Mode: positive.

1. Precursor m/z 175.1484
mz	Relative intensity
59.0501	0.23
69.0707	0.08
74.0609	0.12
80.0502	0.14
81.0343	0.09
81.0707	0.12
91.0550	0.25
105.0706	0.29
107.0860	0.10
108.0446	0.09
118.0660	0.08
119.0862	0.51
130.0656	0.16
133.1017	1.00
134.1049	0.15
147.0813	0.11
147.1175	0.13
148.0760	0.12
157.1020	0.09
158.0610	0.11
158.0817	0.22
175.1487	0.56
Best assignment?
The ion is C13H19+. Estimated probability 0.99. Retention time: 9.6 min.
Peaks: 69.0707 C5H9+; 81.0707 C6H9+ loss of C7H10; 91.0550 C7H7+ loss of C6H12; 105.0706 C8H9+ loss of C5H10; 107.0860 C8H11+ loss of C5H8; 119.0862 C9H11+ loss of C4H8; 133.1017 C10H13+ loss of C3H6; 147.1175 C11H15+ loss of C2H4; 175.1487 C13H19+ precursor

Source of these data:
Species: Cyrtopodium glutiniferum
Mass spectrometer: Q Exactive Plus
Preparation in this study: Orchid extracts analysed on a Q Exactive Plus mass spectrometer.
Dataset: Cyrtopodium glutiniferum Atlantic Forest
